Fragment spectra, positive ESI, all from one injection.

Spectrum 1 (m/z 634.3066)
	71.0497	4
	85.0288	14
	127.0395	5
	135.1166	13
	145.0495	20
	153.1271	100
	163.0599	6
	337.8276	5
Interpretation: C29H48NO14+; most likely C29H44O14 as [M+NH4]+. No structure assigned. Confidence 0.93. Observed at 5.5 min.
Annotated peaks: 163.0599 C6H11O5+; 153.1271 C10H17O+; 145.0495 C6H9O4+; 135.1166 C10H15+; 127.0395 C6H7O3+; 85.0288 C4H5O2+; 71.0497 C4H7O+

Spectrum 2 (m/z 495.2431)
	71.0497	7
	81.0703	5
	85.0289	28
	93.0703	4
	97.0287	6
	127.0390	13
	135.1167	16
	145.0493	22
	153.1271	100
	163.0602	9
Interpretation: Composition C22H39O12+; not identified further. Confidence 0.99. Observed at 5.5 min.
Annotated peaks: 163.0602 C6H11O5+; 153.1271 C10H17O+; 145.0493 C6H9O4+; 135.1167 C10H15+; 127.0390 C6H7O3+; 97.0287 C5H5O2+; 93.0703 C7H9+; 85.0289 C4H5O2+; 81.0703 C6H9+; 71.0497 C4H7O+

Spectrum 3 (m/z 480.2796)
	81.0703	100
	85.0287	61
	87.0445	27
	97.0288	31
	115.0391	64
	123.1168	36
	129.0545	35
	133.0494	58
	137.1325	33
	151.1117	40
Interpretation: C22H42NO10+; most likely C22H38O10 as [M+NH4]+. No structure assigned. Confidence 0.99. Observed at 5.6 min.
Annotated peaks: 151.1117 C10H15O+; 137.1325 C10H17+; 133.0494 C5H9O4+; 129.0545 C6H9O3+; 123.1168 C9H15+; 115.0391 C5H7O3+; 97.0288 C5H5O2+; 87.0445 C4H7O2+; 85.0287 C4H5O2+; 81.0703 C6H9+
Ranked candidates for C22H38O10 [M+NH4]+: Linalool-3-Rutinoside, C=CC(C)(CCC=C(C)C)OC1OC(COC2OC(C)C(O)C(O)C2O)C(O)C(O)C1O: 0.07; C=CC(C)(CCC=C(C)C)OC1OC(CO)C(O)C(O)C1OC1OC(C)C(O)C(O)C1O: 0.04; CC(C)=CCCCC(C)=CCOC1OC(COC2OCC(O)(CO)C2O)C(O)C(O)C1O (in silico): 0.04; Neryl rhamnosyl-glucoside, CC(C)=CCCC(C)=CCOC1OC(COC2OC(C)C(O)C(O)C2O)C(O)C(O)C1O: 0.03; something else: 0.82

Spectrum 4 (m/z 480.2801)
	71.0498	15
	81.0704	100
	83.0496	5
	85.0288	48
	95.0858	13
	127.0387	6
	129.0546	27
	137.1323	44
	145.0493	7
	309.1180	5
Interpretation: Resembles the [M+NH4]+ spectrum of Linalyl beta-vicianoside (C=CC(C)(CCC=C(C)C)OC1OC(COC2OCC(O)C(O)C2O)C(O)C(O)C1O, m/z 466.2647); the precursor differs by +CH2. 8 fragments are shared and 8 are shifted. Ion C22H42NO10+, neutral C22H38O10. Suggests one more CH2 (methylated form or homolog). Treat the relationship as a lead only. Observed at 5.6 min.
Annotated peaks: 309.1180 C12H21O9+; 145.0493 C6H9O4+; 137.1323 C10H17+; 129.0546 C6H9O3+; 127.0387 C6H7O3+; 95.0858 C7H11+; 85.0288 C4H5O2+; 83.0496 C5H7O+; 81.0704 C6H9+; 71.0498 C4H7O+

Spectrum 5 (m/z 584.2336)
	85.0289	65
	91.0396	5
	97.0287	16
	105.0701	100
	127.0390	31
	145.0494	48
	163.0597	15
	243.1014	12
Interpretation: C27H38NO13+; most likely C27H34O13 as [M+NH4]+. No structure assigned. Confidence 1.00. Observed at 5.4 min.
Annotated peaks: 243.1014 C15H15O3+; 163.0597 C6H11O5+; 145.0494 C6H9O4+; 127.0390 C6H7O3+; 105.0701 C8H9+; 97.0287 C5H5O2+; 91.0396 C3H7O3+; 85.0289 C4H5O2+

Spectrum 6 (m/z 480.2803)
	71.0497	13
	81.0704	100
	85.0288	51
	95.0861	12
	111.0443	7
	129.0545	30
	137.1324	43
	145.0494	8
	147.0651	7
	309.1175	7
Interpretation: Level 3: related to the [M+NH4]+ ion of Linalyl beta-vicianoside, C=CC(C)(CCC=C(C)C)OC1OC(COC2OCC(O)C(O)C2O)C(O)C(O)C1O, with +CH2 (+14.0157 Da). (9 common, 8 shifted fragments) Formula C22H38O10, [M+NH4]+. Most simply one more CH2 (methylated form or homolog), position undetermined. The scaffold is a hypothesis. Observed at 5.6 min.
Annotated peaks: 309.1175 C12H21O9+; 147.0651 C6H11O4+; 145.0494 C6H9O4+; 137.1324 C10H17+; 129.0545 C6H9O3+; 111.0443 C6H7O2+; 95.0861 C7H11+; 85.0288 C4H5O2+; 81.0704 C6H9+; 71.0497 C4H7O+

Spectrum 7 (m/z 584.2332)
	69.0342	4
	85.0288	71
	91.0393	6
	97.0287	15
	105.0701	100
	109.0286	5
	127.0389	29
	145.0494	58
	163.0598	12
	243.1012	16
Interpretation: C27H38NO13+; most likely C27H34O13 as [M+NH4]+. No structure assigned. Confidence 1.00. Observed at 5.4 min.
Annotated peaks: 243.1012 C15H15O3+; 163.0598 C6H11O5+; 145.0494 C6H9O4+; 127.0389 C6H7O3+; 109.0286 C6H5O2+; 105.0701 C8H9+; 97.0287 C5H5O2+; 91.0393 C3H7O3+; 85.0288 C4H5O2+

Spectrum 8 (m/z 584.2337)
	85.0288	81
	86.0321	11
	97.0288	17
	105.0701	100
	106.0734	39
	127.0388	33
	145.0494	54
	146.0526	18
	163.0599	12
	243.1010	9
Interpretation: C27H38NO13+; most likely C27H34O13 as [M+NH4]+. No structure assigned. Confidence 0.97. Observed at 5.4 min.
Annotated peaks: 243.1010 C15H15O3+; 163.0599 C6H11O5+; 145.0494 C6H9O4+; 127.0388 C6H7O3+; 105.0701 C8H9+; 97.0288 C5H5O2+; 85.0288 C4H5O2+

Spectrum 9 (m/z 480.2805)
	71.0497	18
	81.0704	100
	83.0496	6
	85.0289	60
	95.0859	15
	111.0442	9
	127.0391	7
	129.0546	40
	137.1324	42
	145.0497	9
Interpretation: Level 3: related to the [M+NH4]+ ion of Linalyl beta-vicianoside, C=CC(C)(CCC=C(C)C)OC1OC(COC2OCC(O)C(O)C2O)C(O)C(O)C1O, with +CH2 (+14.0157 Da). 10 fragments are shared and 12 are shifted. Likely C22H38O10, observed as [M+NH4]+. Most simply one more CH2 (methylated form or homolog), position undetermined. Treat the relationship as a lead only. Observed at 5.7 min.
Annotated peaks: 145.0497 C6H9O4+; 137.1324 C10H17+; 129.0546 C6H9O3+; 127.0391 C6H7O3+; 111.0442 C6H7O2+; 95.0859 C7H11+; 85.0289 C4H5O2+; 83.0496 C5H7O+; 81.0704 C6H9+; 71.0497 C4H7O+

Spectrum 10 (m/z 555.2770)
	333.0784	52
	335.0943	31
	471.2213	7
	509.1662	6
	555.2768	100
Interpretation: C26H44NaO11+; most likely C26H44O11 as [M+Na]+. No structure assigned. Confidence 0.98. Observed at 5.4 min.
Annotated peaks: 555.2768 precursor; 335.0943 C11H20NaO10+; 333.0784 C11H18NaO10+

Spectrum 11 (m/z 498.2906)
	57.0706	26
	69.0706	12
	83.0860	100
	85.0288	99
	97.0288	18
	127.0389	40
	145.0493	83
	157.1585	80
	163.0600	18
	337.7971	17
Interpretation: C22H44NO11+; most likely C22H40O11 as [M+NH4]+. No structure assigned. Confidence 0.98. Observed at 5.5 min.
Annotated peaks: 163.0600 C6H11O5+; 157.1585 C10H21O+; 145.0493 C6H9O4+; 127.0389 C6H7O3+; 97.0288 C5H5O2+; 85.0288 C4H5O2+; 83.0860 C6H11+; 69.0706 C5H9+; 57.0706 C4H9+
Ranked candidates for C22H40O11 [M+NH4]+: CC(C)=CCCC(C)CCOC1OC(CO)C(OC2OC(CO)C(O)C(O)C2O)C(O)C1O: 0.08; CC1CCC(C(C)C)C(OC2OC(CO)C(O)C(O)C2OC2OC(CO)C(O)C(O)C2O)C1: 0.04; something else: 0.88

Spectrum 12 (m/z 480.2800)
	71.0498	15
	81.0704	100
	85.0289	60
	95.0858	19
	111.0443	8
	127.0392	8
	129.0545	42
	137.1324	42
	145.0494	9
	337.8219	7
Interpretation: Level 3: related to the [M+NH4]+ ion of Linalyl beta-vicianoside, C=CC(C)(CCC=C(C)C)OC1OC(COC2OCC(O)C(O)C2O)C(O)C(O)C1O, with +CH2 (+14.0157 Da). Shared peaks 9, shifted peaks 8. Formula C22H38O10, [M+NH4]+. Suggests one more CH2 (methylated form or homolog). Treat the relationship as a lead only. Observed at 5.7 min.
Annotated peaks: 145.0494 C6H9O4+; 137.1324 C10H17+; 129.0545 C6H9O3+; 127.0392 C6H7O3+; 111.0443 C6H7O2+; 95.0858 C7H11+; 85.0289 C4H5O2+; 81.0704 C6H9+; 71.0498 C4H7O+

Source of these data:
Sample origin: Asplenium musifolium
Acquired on: Orbitrap Fusion
Study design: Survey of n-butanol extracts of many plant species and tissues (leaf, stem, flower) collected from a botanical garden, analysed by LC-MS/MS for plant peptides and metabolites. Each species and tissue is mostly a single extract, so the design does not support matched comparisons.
Sample metadata: material: flower; setting: botanical garden, adult live plants
Study: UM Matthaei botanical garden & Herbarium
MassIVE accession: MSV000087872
